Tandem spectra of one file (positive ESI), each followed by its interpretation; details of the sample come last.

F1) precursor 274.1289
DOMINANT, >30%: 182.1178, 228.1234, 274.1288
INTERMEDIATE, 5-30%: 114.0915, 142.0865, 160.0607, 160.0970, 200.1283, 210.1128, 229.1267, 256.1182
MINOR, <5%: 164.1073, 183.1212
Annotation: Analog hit: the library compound | CCC(NC(CC(=O)O)C(=O)O)C(=O)O | [M+H]+ | delta +54.0470 | +C4H6. That gives C12H19NO6 ([M+H]+). Treat the relationship as a lead only. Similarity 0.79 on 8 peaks. Retention 2.1 min.
Assigned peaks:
  m/z 142.0865 C7H12NO2+
  m/z 160.0607 C6H10NO4+
  m/z 164.1073 C10H14NO+
  m/z 182.1178 C10H16NO2+ loss of C2H4O4
  m/z 200.1283 C10H18NO3+ loss of C2H2O3
  m/z 210.1128 C11H16NO3+ loss of CH2O2 + H2O
  m/z 228.1234 C11H18NO4+ loss of CH2O2
  m/z 274.1288 precursor

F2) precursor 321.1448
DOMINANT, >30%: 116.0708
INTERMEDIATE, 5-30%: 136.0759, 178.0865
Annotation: Likely formula C16H20N2O5 ([M+H]+, ion C16H21N2O5+). Likely class: Carboxylic acids and derivatives. Confidence 1.00. Retention 2.1 min.
Assigned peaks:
  m/z 116.0708 C5H10NO2+
  m/z 136.0759 C8H10NO+
  m/z 178.0865 C10H12NO2+
Possible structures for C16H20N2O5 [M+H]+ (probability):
  CC(=O)NC(Cc1ccc(O)cc1)C(=O)N1CCCC1C(=O)O (in silico) 23%
  something else 77%

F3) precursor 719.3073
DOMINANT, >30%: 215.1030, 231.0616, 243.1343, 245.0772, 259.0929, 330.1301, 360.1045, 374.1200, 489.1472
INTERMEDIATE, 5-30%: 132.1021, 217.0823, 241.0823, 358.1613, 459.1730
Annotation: Likely formula C29H46N6O15 ([M+H]+, ion C29H47N6O15+). Likely class: Carboxylic acids and derivatives. Confidence 0.99. Retention 2.1 min.
Assigned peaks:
  m/z 132.1021 C6H14NO2+
  m/z 330.1301 C13H20N3O7+
  m/z 358.1613 C15H24N3O7+
  m/z 360.1045 C13H18N3O9+
  m/z 374.1200 C14H20N3O9+
  m/z 489.1472 C18H25N4O12+

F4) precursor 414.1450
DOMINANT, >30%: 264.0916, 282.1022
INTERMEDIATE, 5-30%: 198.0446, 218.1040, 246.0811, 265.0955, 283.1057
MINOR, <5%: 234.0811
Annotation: Likely formula C16H23N5O6S ([M+H]+, ion C16H24N5O6S+). Likely class: Purine nucleosides. Confidence 0.98. Retention 2.3 min.
Assigned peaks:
  m/z 198.0446 C6H8N5OS+
  m/z 218.1040 C10H12N5O+
  m/z 234.0811 C10H12N5S+
  m/z 246.0811 C11H12N5S+
  m/z 264.0916 C11H14N5OS+
  m/z 282.1022 C11H16N5O2S+

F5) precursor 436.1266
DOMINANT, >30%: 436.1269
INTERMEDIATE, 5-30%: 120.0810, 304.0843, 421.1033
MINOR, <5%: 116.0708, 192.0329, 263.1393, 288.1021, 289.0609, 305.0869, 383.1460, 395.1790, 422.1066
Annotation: Likely formula C16H23N5O6S ([M+Na]+, ion C16H23N5NaO6S+). Likely class: Purine nucleosides. Another ion of the same compound would help confirm this. Confidence 0.91. Retention 2.3 min.
Assigned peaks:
  m/z 116.0708 C5H10NO2+
  m/z 120.0810 C8H10N+
  m/z 263.1393 C14H19N2O3+
  m/z 304.0843 C11H15N5NaO2S+
  m/z 421.1033 C15H20N5NaO6S+•
  m/z 436.1269 precursor

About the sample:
Organism: Streptomyces sp.
Acquired on: Q Exactive
Extract: methanol
Method: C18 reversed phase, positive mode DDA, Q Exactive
Material: culture extract
Time: 14 days
Medium: ISP-2 agar
Title: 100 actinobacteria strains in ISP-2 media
Keywords: Streptomyces, Natural Products, Actinobacteria
